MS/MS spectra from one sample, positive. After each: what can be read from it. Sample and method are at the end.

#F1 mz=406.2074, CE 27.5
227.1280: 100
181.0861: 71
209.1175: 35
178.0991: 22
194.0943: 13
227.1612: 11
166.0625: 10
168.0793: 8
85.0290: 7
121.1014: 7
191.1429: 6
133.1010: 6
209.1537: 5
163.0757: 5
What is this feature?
C18H32NO9+; most likely C18H28O9 as [M+NH4]+. No structure assigned. Estimated probability 0.96.
Chance of each structure for C18H28O9 [M+NH4]+: COc1cc(CCCOC2OC(CO)C(O)C(O)C2O)cc(OC)c1OC, p=50%; other, p=50%
Peak assignments: 227.1280 C12H19O4+; 209.1537 C13H21O2+; 209.1175 C12H17O3+; 194.0943 C11H14O3+•; 191.1429 C13H19O+; 181.0861 C10H13O3+; 178.0991 C11H14O2+•; 166.0625 C9H10O3+•; 163.0757 C10H11O2+; 133.1010 C10H13+; 121.1014 C9H13+; 85.0290 C4H5O2+

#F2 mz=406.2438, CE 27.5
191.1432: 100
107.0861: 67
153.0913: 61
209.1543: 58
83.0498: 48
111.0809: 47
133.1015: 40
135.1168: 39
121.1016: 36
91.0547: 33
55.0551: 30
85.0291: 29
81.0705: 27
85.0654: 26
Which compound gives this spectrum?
Ion formula C19H36NO8+; adduct and structure open. Estimated probability 1.00.
Peak assignments: 209.1543 C13H21O2+; 191.1432 C13H19O+; 153.0913 C9H13O2+; 135.1168 C10H15+; 133.1015 C10H13+; 121.1016 C9H13+; 111.0809 C7H11O+; 107.0861 C8H11+; 91.0547 C7H7+; 85.0654 C5H9O+; 85.0291 C4H5O2+; 83.0498 C5H7O+; 81.0705 C6H9+; 55.0551 C4H7+

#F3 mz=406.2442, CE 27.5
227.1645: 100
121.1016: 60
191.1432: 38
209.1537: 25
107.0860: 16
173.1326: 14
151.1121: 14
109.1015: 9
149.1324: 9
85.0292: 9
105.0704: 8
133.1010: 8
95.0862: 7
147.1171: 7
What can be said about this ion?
C19H36NO8+; most likely C19H32O8 as [M+NH4]+. No structure assigned. Estimated probability 0.97.
Peak assignments: 227.1645 C13H23O3+; 209.1537 C13H21O2+; 191.1432 C13H19O+; 173.1326 C13H17+; 151.1121 C10H15O+; 149.1324 C11H17+; 147.1171 C11H15+; 133.1010 C10H13+; 121.1016 C9H13+; 109.1015 C8H13+; 107.0860 C8H11+; 105.0704 C8H9+; 95.0862 C7H11+; 85.0292 C4H5O2+

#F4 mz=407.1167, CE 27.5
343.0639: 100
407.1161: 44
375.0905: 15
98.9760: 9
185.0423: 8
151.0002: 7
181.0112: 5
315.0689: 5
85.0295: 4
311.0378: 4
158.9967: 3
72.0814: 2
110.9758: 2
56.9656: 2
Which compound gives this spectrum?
Unknown.

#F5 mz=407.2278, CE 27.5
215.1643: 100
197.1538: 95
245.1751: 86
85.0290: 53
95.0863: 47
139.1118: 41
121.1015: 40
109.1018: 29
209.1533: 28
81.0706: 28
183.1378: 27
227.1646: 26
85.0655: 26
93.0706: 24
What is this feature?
C19H35O9+; most likely C19H34O9 as [M+H]+. No structure assigned. Estimated probability 0.93.
Peak assignments: 245.1751 C13H25O4+; 227.1646 C13H23O3+; 215.1643 C12H23O3+; 209.1533 C13H21O2+; 197.1538 C12H21O2+; 183.1378 C11H19O2+; 139.1118 C9H15O+; 121.1015 C9H13+; 109.1018 C8H13+; 95.0863 C7H11+; 93.0706 C7H9+; 85.0655 C5H9O+; 85.0290 C4H5O2+; 81.0706 C6H9+

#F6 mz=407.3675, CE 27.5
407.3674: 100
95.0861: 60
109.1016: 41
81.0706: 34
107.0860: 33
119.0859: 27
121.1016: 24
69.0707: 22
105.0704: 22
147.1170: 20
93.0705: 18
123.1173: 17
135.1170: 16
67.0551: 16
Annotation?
Ion formula C30H47+; adduct and structure open. Estimated probability 0.97.
Peak assignments: 407.3674 precursor; 147.1170 C11H15+; 135.1170 C10H15+; 123.1173 C9H15+; 121.1016 C9H13+; 119.0859 C9H11+; 109.1016 C8H13+; 107.0860 C8H11+; 105.0704 C8H9+; 95.0861 C7H11+; 93.0705 C7H9+; 81.0706 C6H9+; 69.0707 C5H9+; 67.0551 C5H7+

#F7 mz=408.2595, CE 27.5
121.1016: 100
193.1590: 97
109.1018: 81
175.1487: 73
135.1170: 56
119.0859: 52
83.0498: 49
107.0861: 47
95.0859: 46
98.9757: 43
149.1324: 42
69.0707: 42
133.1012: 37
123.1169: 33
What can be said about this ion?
The ion is best explained as C19H38NO8+.
Peak assignments: 193.1590 C13H21O+; 175.1487 C13H19+; 149.1324 C11H17+; 135.1170 C10H15+; 133.1012 C10H13+; 123.1169 C9H15+; 121.1016 C9H13+; 119.0859 C9H11+; 109.1018 C8H13+; 107.0861 C8H11+; 95.0859 C7H11+; 83.0498 C5H7O+; 69.0707 C5H9+

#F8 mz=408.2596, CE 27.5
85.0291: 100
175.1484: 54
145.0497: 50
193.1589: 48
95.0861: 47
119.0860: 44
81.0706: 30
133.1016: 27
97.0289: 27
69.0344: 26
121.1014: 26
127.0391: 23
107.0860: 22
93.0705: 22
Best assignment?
C19H38NO8+; most likely C19H34O8 as [M+NH4]+. No structure assigned. Estimated probability 0.93.
Peak assignments: 193.1589 C13H21O+; 175.1484 C13H19+; 145.0497 C6H9O4+; 133.1016 C10H13+; 127.0391 C6H7O3+; 121.1014 C9H13+; 119.0860 C9H11+; 107.0860 C8H11+; 97.0289 C5H5O2+; 95.0861 C7H11+; 93.0705 C7H9+; 85.0291 C4H5O2+; 81.0706 C6H9+; 69.0344 C4H5O+

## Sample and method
Organism listed for the study: Euonymus alatus
Mass spectrometer: Q Exactive
Study: Reference metabolome of Euonymus alatus, several tissues, redundant spectra removed
